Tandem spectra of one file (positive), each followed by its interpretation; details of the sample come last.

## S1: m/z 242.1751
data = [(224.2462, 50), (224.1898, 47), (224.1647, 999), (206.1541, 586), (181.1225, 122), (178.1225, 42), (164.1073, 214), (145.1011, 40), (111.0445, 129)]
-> C13H24NO3+; most likely C13H23NO3 as [M+H]+. No structure assigned. Retention time: 7.6 min.
Peak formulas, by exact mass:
  224.1647 = C13H22NO2+ (H2O lost)
  206.1541 = C13H20NO+ (2 H2O lost)
  181.1225 = C11H17O2+ (C2H7NO lost)
  178.1225 = C11H16NO+ (C2H8O2 lost)
  164.1073 = C10H14NO+ (C3H10O2 lost)
  145.1011 = C11H13+ (C2H11NO3 lost)
  111.0445 = C6H7O2+

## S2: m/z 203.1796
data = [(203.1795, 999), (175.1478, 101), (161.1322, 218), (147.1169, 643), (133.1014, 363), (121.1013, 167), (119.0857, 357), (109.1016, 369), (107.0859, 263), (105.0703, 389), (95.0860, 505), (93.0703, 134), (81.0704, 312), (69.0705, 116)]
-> Ion formula C15H23+; adduct and structure open. Retention time: 7.8 min.
Peak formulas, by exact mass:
  203.1795 = C15H23+ precursor
  175.1478 = C13H19+ (C2H4 lost)
  161.1322 = C12H17+ (C3H6 lost)
  147.1169 = C11H15+ (C4H8 lost)
  133.1014 = C10H13+ (C5H10 lost)
  121.1013 = C9H13+ (C6H10 lost)
  119.0857 = C9H11+ (C6H12 lost)
  109.1016 = C8H13+ (C7H10 lost)
  107.0859 = C8H11+ (C7H12 lost)
  105.0703 = C8H9+ (C7H14 lost)
  95.0860 = C7H11+
  93.0703 = C7H9+
  81.0704 = C6H9+
  69.0705 = C5H9+

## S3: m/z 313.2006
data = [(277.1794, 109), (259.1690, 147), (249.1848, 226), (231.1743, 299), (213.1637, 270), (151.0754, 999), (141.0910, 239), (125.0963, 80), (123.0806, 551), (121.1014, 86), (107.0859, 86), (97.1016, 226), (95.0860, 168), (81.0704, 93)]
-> Ion formula C17H29O5+; adduct and structure open. Retention time: 7.1 min.
Peak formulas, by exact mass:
  259.1690 = C17H23O2+ (3 H2O lost)
  249.1848 = C16H25O2+ (CH2O2 + H2O lost)
  231.1743 = C16H23O+ (CH6O4 lost)
  213.1637 = C16H21+
  151.0754 = C9H11O2+
  141.0910 = C8H13O2+
  125.0963 = C8H13O+
  123.0806 = C8H11O+
  121.1014 = C9H13+
  107.0859 = C8H11+
  97.1016 = C7H13+
  95.0860 = C7H11+
  81.0704 = C6H9+

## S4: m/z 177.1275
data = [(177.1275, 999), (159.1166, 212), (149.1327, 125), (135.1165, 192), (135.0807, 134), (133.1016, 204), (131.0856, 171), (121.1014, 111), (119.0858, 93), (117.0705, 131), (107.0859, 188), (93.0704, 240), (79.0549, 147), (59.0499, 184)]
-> Ion formula C12H17O+; adduct and structure open. Retention time: 7.6 min.
Peak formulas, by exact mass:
  177.1275 = C12H17O+ precursor
  159.1166 = C12H15+ (H2O lost)
  149.1327 = C11H17+ (CO lost)
  135.1165 = C10H15+ (C2H2O lost)
  135.0807 = C9H11O+ (C3H6 lost)
  133.1016 = C10H13+ (C2H4O lost)
  131.0856 = C10H11+ (C2H6O lost)
  121.1014 = C9H13+ (C3H4O lost)
  119.0858 = C9H11+ (C3H6O lost)
  117.0705 = C9H9+ (C3H8O lost)
  107.0859 = C8H11+ (C4H6O lost)
  93.0704 = C7H9+ (C5H8O lost)
  79.0549 = C6H7+ (C6H10O lost)
  59.0499 = C3H7O+

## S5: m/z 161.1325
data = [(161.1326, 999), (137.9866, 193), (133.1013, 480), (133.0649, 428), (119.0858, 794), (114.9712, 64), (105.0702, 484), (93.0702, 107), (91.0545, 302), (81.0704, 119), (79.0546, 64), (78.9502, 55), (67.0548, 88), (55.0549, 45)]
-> Ion formula C12H17+; adduct and structure open. Retention time: 8.1 min.
Peak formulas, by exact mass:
  161.1326 = C12H17+ precursor
  133.1013 = C10H13+ (C2H4 lost)
  119.0858 = C9H11+ (C3H6 lost)
  105.0702 = C8H9+ (C4H8 lost)
  93.0702 = C7H9+ (C5H8 lost)
  91.0545 = C7H7+ (C5H10 lost)
  81.0704 = C6H9+ (C6H8 lost)
  79.0546 = C6H7+ (C6H10 lost)
  67.0548 = C5H7+ (C7H10 lost)
  55.0549 = C4H7+

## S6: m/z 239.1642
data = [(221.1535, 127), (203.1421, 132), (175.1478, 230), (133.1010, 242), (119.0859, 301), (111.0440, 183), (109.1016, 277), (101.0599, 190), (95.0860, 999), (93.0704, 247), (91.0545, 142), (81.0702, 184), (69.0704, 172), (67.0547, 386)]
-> Ion formula C14H23O3+; adduct and structure open. Retention time: 7.4 min.
Peak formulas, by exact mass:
  221.1535 = C14H21O2+ (H2O lost)
  175.1478 = C13H19+ (CH2O2 + H2O lost)
  133.1010 = C10H13+
  119.0859 = C9H11+
  111.0440 = C6H7O2+
  109.1016 = C8H13+
  101.0599 = C5H9O2+
  95.0860 = C7H11+
  93.0704 = C7H9+
  91.0545 = C7H7+
  81.0702 = C6H9+
  69.0704 = C5H9+
  67.0547 = C5H7+

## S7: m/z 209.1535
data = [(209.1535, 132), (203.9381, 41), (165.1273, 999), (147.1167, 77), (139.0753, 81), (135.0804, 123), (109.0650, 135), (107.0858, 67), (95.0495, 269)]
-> Ion formula C13H21O2+; adduct and structure open. Retention time: 7.2 min.
Peak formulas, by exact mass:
  209.1535 = C13H21O2+ precursor
  165.1273 = C11H17O+ (C2H4O lost)
  147.1167 = C11H15+ (C2H6O2 lost)
  139.0753 = C8H11O2+ (C5H10 lost)
  135.0804 = C9H11O+ (C4H10O lost)
  109.0650 = C7H9O+
  107.0858 = C8H11+
  95.0495 = C6H7O+

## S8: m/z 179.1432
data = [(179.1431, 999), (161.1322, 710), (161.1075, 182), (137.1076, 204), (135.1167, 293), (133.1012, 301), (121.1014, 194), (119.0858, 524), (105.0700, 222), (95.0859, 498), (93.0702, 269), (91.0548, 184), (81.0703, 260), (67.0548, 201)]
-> Ion formula C12H19O+; adduct and structure open. Retention time: 8.0 min.
Peak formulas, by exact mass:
  179.1431 = C12H19O+ precursor
  161.1322 = C12H17+ (H2O lost)
  135.1167 = C10H15+ (C2H4O lost)
  133.1012 = C10H13+ (C2H6O lost)
  121.1014 = C9H13+ (C3H6O lost)
  119.0858 = C9H11+ (C3H8O lost)
  105.0700 = C8H9+ (C4H10O lost)
  95.0859 = C7H11+ (C5H8O lost)
  93.0702 = C7H9+ (C5H10O lost)
  91.0548 = C7H7+ (C5H12O lost)
  81.0703 = C6H9+ (C6H10O lost)
  67.0548 = C5H7+

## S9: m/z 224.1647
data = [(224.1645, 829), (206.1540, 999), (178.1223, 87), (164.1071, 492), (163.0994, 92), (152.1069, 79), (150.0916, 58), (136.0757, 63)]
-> Ion formula C13H22NO2+; adduct and structure open. Retention time: 7.6 min.
Peak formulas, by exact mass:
  224.1645 = C13H22NO2+ precursor
  206.1540 = C13H20NO+ (H2O lost)
  178.1223 = C11H16NO+ (C2H6O lost)
  164.1071 = C10H14NO+ (C3H8O lost)
  152.1069 = C9H14NO+ (C4H8O lost)
  150.0916 = C9H12NO+ (C4H10O lost)
  136.0757 = C8H10NO+ (C5H12O lost)

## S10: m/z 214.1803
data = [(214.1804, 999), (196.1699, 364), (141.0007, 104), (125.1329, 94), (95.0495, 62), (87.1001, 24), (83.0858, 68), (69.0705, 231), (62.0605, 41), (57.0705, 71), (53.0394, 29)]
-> Ion formula C12H24NO2+; adduct and structure open. Retention time: 8.0 min.
Peak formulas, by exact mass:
  214.1804 = C12H24NO2+ precursor
  196.1699 = C12H22NO+ (H2O lost)
  125.1329 = C9H17+ (C3H7NO2 lost)
  95.0495 = C6H7O+
  83.0858 = C6H11+
  69.0705 = C5H9+
  62.0605 = C2H8NO+
  57.0705 = C4H9+
  53.0394 = C4H5+

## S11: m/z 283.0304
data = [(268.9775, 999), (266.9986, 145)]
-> Unassigned. Retention time: 8.1 min.

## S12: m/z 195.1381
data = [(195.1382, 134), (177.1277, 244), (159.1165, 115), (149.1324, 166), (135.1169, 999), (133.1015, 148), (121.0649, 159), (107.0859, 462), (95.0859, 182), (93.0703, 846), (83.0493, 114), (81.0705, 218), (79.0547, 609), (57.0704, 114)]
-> Ion formula C12H19O2+; adduct and structure open. Retention time: 7.6 min.
Peak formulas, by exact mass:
  195.1382 = C12H19O2+ precursor
  177.1277 = C12H17O+ (H2O lost)
  159.1165 = C12H15+ (2 H2O lost)
  149.1324 = C11H17+ (CH2O2 lost)
  135.1169 = C10H15+ (C2H4O2 lost)
  133.1015 = C10H13+ (C2H6O2 lost)
  121.0649 = C8H9O+ (C4H10O lost)
  107.0859 = C8H11+ (C4H8O2 lost)
  95.0859 = C7H11+
  93.0703 = C7H9+
  83.0493 = C5H7O+
  81.0705 = C6H9+
  79.0547 = C6H7+
  57.0704 = C4H9+

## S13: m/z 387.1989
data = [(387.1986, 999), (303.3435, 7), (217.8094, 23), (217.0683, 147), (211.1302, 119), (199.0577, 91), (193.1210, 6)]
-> C17H32NaO8+; most likely C17H32O8 as [M+Na]+. No structure assigned. Retention time: 7.5 min.
Peak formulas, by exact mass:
  387.1986 = C17H32NaO8+ precursor
  217.0683 = C7H14NaO6+
  211.1302 = C10H20NaO3+
  199.0577 = C7H12NaO5+
  193.1210 = C10H18NaO2+

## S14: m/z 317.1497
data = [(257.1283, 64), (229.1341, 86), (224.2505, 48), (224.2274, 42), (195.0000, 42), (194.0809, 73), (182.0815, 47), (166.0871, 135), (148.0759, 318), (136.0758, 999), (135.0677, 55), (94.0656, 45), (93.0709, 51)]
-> C17H21N2O4+; most likely C17H20N2O4 as [M+H]+. No structure assigned. Class: Tetrapyrroles and derivatives. Retention time: 7.7 min.
Peak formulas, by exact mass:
  257.1283 = C15H17N2O2+ (C2H4O2 lost)
  229.1341 = C14H17N2O+ (C3H4O3 lost)
  194.0809 = C10H12NO3+
  182.0815 = C9H12NO3+
  166.0871 = C9H12NO2+
  148.0759 = C9H10NO+
  136.0758 = C8H10NO+
  94.0656 = C6H8N+
  93.0709 = C7H9+

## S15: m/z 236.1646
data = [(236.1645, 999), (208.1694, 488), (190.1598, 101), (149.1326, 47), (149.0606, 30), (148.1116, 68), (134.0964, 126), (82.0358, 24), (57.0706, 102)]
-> C14H22NO2+; most likely C14H21NO2 as [M+H]+. No structure assigned. Retention time: 8.1 min.
Peak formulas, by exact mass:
  236.1645 = C14H22NO2+ precursor
  208.1694 = C13H22NO+ (CO lost)
  190.1598 = C13H20N+ (CH2O2 lost)
  149.1326 = C11H17+ (C3H5NO2 lost)
  149.0606 = C9H9O2+ (C5H13N lost)
  148.1116 = C10H14N+ (C4H8O2 lost)
  134.0964 = C9H12N+
  57.0706 = C4H9+

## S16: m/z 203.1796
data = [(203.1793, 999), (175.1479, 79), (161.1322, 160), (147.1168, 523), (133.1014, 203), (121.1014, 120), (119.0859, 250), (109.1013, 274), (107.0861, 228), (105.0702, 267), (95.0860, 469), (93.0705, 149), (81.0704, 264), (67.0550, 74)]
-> Ion formula C15H23+; adduct and structure open. Retention time: 8.2 min.
Peak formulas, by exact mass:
  203.1793 = C15H23+ precursor
  175.1479 = C13H19+ (C2H4 lost)
  161.1322 = C12H17+ (C3H6 lost)
  147.1168 = C11H15+ (C4H8 lost)
  133.1014 = C10H13+ (C5H10 lost)
  121.1014 = C9H13+ (C6H10 lost)
  119.0859 = C9H11+ (C6H12 lost)
  109.1013 = C8H13+ (C7H10 lost)
  107.0861 = C8H11+ (C7H12 lost)
  105.0702 = C8H9+ (C7H14 lost)
  95.0860 = C7H11+
  93.0705 = C7H9+
  81.0704 = C6H9+
  67.0550 = C5H7+

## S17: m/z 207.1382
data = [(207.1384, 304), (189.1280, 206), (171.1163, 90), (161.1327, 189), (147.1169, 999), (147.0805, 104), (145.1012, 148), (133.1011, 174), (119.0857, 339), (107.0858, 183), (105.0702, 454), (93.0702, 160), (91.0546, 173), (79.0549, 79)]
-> Ion formula C13H19O2+; adduct and structure open. Retention time: 8.1 min.
Peak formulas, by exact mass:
  207.1384 = C13H19O2+ precursor
  189.1280 = C13H17O+ (H2O lost)
  161.1327 = C12H17+ (CH2O2 lost)
  147.1169 = C11H15+ (C2H4O2 lost)
  147.0805 = C10H11O+ (C3H8O lost)
  145.1012 = C11H13+ (C2H6O2 lost)
  133.1011 = C10H13+ (C3H6O2 lost)
  119.0857 = C9H11+ (C4H8O2 lost)
  107.0858 = C8H11+
  105.0702 = C8H9+
  93.0702 = C7H9+
  91.0546 = C7H7+
  79.0549 = C6H7+

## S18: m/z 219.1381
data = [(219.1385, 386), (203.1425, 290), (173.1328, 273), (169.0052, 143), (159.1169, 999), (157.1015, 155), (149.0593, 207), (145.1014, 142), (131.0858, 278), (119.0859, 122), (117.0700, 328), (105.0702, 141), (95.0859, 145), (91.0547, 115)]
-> Ion formula C14H19O2+; adduct and structure open. Retention time: 7.9 min.
Peak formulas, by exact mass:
  219.1385 = C14H19O2+ precursor
  173.1328 = C13H17+ (CH2O2 lost)
  159.1169 = C12H15+ (C2H4O2 lost)
  157.1015 = C12H13+ (C2H6O2 lost)
  149.0593 = C9H9O2+ (C5H10 lost)
  145.1014 = C11H13+ (C3H6O2 lost)
  131.0858 = C10H11+ (C4H8O2 lost)
  119.0859 = C9H11+
  117.0700 = C9H9+
  105.0702 = C8H9+
  95.0859 = C7H11+
  91.0547 = C7H7+

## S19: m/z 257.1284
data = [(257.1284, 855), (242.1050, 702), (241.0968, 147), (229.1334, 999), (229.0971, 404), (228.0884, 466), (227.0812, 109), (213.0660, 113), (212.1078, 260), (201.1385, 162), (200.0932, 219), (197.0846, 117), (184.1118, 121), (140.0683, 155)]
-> Ion formula C15H17N2O2+; adduct and structure open. Possibly formed in the source. Retention time: 7.3 min.
Peak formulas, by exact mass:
  257.1284 = C15H17N2O2+ precursor
  242.1050 = C14H14N2O2+•
  229.1334 = C14H17N2O+ (CO lost)
  229.0971 = C13H13N2O2+ (C2H4 lost)
  227.0812 = C13H11N2O2+ (C2H6 lost)
  213.0660 = C12H9N2O2+ (C3H8 lost)
  212.1078 = C14H14NO+ (CH3NO lost)
  201.1385 = C13H17N2+ (C2O2 lost)
  197.0846 = C13H11NO+•
  184.1118 = C13H14N+ (C2H3NO2 lost)

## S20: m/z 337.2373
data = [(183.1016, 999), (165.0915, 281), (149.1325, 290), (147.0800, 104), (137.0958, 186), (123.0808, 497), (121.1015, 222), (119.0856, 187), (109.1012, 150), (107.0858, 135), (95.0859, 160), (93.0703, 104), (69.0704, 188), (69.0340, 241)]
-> C20H33O4+; most likely C20H32O4 as [M+H]+. No structure assigned. Retention time: 7.8 min.
Peak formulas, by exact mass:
  183.1016 = C10H15O3+
  165.0915 = C10H13O2+
  149.1325 = C11H17+
  147.0800 = C10H11O+
  137.0958 = C9H13O+
  123.0808 = C8H11O+
  121.1015 = C9H13+
  119.0856 = C9H11+
  109.1012 = C8H13+
  107.0858 = C8H11+
  95.0859 = C7H11+
  93.0703 = C7H9+
  69.0704 = C5H9+
  69.0340 = C4H5O+

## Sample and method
Organism: Desmonostoc sp. PCC 7906
MS platform: Q Exactive HF
Preparation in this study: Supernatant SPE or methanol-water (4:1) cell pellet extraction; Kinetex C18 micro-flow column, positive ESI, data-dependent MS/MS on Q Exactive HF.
Sample: method: C18 reverse phase, positive ESI, Q Exactive HF; material: culture supernatant (SPE); extract: solid-phase extraction of supernatant
Data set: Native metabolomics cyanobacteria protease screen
Tags: Native metabolomics, Cyanobacteria, Protease, Inhibitor
Repository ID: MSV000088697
